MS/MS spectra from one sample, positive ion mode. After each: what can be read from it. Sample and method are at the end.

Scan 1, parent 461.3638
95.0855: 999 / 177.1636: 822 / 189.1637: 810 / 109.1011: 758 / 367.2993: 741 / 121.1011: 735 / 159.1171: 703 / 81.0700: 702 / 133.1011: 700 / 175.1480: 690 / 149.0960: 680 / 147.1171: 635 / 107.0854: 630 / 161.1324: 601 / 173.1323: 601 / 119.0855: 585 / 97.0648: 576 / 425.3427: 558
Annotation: Assigned ions: 189.1637 C14H21+, 177.1636 C13H21+, 95.0855 C7H11+. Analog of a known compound (CC(C(O)C=CC(C)(C)O)C1CCC2(C)C3C(=O)C=C4C(CCC(O)C4(C)C)C3(C)CCC12C); mass difference -12.0000, -C. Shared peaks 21, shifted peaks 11. Ion C29H49O4+, neutral C29H48O4. The link is tentative. It comes off at 5.0 min.

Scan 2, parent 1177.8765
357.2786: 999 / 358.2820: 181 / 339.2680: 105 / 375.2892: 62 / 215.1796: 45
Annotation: Unassigned. It comes off at 5.0 min.

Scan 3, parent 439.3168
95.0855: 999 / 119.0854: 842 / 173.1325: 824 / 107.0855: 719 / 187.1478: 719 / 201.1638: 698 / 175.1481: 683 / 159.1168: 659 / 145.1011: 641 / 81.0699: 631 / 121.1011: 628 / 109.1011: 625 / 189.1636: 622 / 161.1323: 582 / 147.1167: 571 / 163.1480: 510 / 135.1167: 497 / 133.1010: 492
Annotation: Peaks explained: 173.1325 C13H17+, 119.0854 C9H11+, 107.0855 C8H11+, 95.0855 C7H11+. Ion formula C29H43O3+; adduct and structure open. It comes off at 4.7 min.

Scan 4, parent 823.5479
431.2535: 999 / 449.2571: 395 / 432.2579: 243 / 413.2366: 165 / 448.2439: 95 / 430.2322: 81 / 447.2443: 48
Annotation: Ion formula C48H80KO8+; adduct and structure open. Another ion of the same compound would help confirm this. It comes off at 5.0 min.

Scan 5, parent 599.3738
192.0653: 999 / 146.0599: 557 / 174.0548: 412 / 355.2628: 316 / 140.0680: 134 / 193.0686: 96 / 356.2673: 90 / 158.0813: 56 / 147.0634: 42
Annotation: No confident match or formula. It comes off at 5.0 min.

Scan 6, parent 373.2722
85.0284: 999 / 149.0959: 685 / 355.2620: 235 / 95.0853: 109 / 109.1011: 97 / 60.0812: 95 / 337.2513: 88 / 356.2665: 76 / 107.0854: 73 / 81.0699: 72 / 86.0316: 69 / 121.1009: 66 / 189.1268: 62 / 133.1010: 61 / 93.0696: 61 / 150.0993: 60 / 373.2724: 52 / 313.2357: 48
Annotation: Fragments: 355.2620 C24H35O2+, 149.0959 C10H13O+, 85.0284 C4H5O2+. Ion formula C24H37O3+; adduct and structure open. It comes off at 5.1 min.

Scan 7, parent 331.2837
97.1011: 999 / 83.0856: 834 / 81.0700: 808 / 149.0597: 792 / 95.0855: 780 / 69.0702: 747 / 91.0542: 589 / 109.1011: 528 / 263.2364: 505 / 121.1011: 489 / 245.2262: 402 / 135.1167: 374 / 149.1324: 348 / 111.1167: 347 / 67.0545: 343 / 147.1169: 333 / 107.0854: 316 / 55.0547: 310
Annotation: Peaks explained: 97.1011 C7H13+, 83.0856 C6H11+. Likely formula C19H38O4 ([M+H]+, ion C19H39O4+). It comes off at 5.1 min.
Structure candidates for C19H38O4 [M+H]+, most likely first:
methyl 9,18-dihydroxyoctadecanoate, COC(=O)CCCCCCCC(O)CCCCCCCCCO: 14%
methyl 10,18-dihydroxyoctadecanoate, COC(=O)CCCCCCCCC(O)CCCCCCCCO: 13%
methyl 9,10-dihydroxyoctadecanoate, CCCCCCCCC(O)C(O)CCCCCCCC(=O)OC: 4%
something else: 69%

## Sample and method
Organism or sample type: Mus musculus
Instrument: Q Exactive
Material: feces
Strain: C57BL/6N
Method: C18 UHPLC, Q Exactive, positive mode
Data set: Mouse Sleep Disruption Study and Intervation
Tags: Sleep Disruption
MassIVE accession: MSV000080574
